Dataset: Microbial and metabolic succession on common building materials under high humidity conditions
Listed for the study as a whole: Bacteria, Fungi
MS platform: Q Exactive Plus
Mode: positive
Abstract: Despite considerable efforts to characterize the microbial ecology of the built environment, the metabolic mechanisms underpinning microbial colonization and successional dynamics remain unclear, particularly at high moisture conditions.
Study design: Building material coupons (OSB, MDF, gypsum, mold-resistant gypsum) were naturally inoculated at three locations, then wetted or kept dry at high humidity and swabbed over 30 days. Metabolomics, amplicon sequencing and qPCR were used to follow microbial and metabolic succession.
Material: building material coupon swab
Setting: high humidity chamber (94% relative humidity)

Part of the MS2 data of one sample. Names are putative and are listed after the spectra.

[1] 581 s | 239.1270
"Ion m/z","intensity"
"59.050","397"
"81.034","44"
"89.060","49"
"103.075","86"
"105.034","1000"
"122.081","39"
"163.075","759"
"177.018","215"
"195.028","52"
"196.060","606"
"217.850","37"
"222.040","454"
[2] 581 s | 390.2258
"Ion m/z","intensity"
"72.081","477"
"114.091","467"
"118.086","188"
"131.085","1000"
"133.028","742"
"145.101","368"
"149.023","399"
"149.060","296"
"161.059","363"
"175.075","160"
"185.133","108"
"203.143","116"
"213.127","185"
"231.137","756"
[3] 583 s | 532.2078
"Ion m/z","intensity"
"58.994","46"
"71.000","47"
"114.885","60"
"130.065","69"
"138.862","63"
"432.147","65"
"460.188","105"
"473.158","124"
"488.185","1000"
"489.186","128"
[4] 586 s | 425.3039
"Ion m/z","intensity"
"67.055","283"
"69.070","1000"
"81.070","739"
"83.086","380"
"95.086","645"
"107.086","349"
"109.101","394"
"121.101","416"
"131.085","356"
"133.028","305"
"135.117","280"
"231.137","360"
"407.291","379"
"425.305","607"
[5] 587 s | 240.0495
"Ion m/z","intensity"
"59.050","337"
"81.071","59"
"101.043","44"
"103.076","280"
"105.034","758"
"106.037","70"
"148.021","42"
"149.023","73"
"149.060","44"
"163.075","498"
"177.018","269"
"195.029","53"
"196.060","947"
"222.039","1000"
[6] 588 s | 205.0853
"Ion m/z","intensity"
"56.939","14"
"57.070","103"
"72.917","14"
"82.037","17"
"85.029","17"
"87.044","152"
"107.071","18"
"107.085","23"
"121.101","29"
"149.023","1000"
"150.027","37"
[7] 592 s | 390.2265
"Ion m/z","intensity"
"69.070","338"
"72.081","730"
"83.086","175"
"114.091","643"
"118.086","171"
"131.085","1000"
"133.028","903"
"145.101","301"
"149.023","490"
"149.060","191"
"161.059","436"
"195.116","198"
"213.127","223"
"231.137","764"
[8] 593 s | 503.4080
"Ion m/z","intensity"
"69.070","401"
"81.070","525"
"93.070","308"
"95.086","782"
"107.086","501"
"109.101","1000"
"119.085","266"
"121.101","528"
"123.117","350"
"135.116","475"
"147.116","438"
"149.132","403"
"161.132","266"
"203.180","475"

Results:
1 (239.1270): Ion C13H19O4+, likely [M+H]+ of C13H18O4; structure open. Estimated probability 0.93.
Chance of each structure for C13H18O4 [M+H]+: 2-[2-(2-methoxyethoxy)ethoxy]-1-phenylethanone, COCCOCCOCC(=O)c1ccccc1 (0.14); 1-(2-hydroxypropoxy)propan-2-yl benzoate, CC(O)COCC(C)OC(=O)c1ccccc1 (0.09); other (0.77)
Peak assignments: 59.050: C3H7O+; 81.034: C5H5O+; 89.060: C4H9O2+; 103.075: C5H11O2+; 105.034: C7H5O+; 163.075: C10H11O2+ loss of C3H8O2
2 (390.2258): The ion is C22H32NO5+. Class: Naphthofurans. Estimated probability 1.00.
Peak assignments: 72.081: C4H10N+; 114.091: C6H12NO+; 118.086: C5H12NO2+; 131.085: C10H11+; 133.028: C8H5O2+; 145.101: C11H13+; 149.023: C8H5O3+; 149.060: C9H9O2+; 161.059: C10H9O2+; 175.075: C11H11O2+; 185.133: C14H17+; 203.143: C14H19O+; 213.127: C15H17O+; 231.137: C15H19O2+
3 (532.2078): Unknown.
4 (425.3039): The ion is C28H41O3+.
Peak assignments: 67.055: C5H7+; 69.070: C5H9+; 81.070: C6H9+; 83.086: C6H11+; 95.086: C7H11+; 107.086: C8H11+; 109.101: C8H13+; 121.101: C9H13+; 131.085: C10H11+; 133.028: C8H5O2+; 135.117: C10H15+; 231.137: C15H19O2+; 425.305: C28H41O3+ (precursor)
5 (240.0495): The ion is C10H10NO6+.
Peak assignments: 105.034: C7H5O+; 149.023: C8H5O3+ loss of C2H5NO3; 149.060: C9H9O2+ loss of CHNO4; 177.018: C9H5O4+ loss of CH5NO2; 195.029: C9H7O5+ loss of CH3NO; 196.060: C9H10NO4+ loss of CO2; 222.039: C10H8NO5+ loss of H2O
6 (205.0853): The ion is C12H13O3+. Estimated probability 1.00.
Peak assignments: 57.070: C4H9+; 87.044: C4H7O2+; 149.023: C8H5O3+ loss of C4H8
7 (390.2265): The ion is C22H32NO5+. Class: Naphthofurans.
Peak assignments: 69.070: C5H9+; 72.081: C4H10N+; 83.086: C6H11+; 114.091: C6H12NO+; 118.086: C5H12NO2+; 131.085: C10H11+; 133.028: C8H5O2+; 145.101: C11H13+; 149.023: C8H5O3+; 149.060: C9H9O2+; 161.059: C10H9O2+; 195.116: C15H15+; 213.127: C15H17O+; 231.137: C15H19O2+
8 (503.4080): The ion is C32H55O4+. Class: Prenol lipids.
Peak assignments: 69.070: C5H9+; 81.070: C6H9+; 93.070: C7H9+; 95.086: C7H11+; 107.086: C8H11+; 109.101: C8H13+; 119.085: C9H11+; 121.101: C9H13+; 123.117: C9H15+; 135.116: C10H15+; 147.116: C11H15+; 149.132: C11H17+; 161.132: C12H17+; 203.180: C15H23+
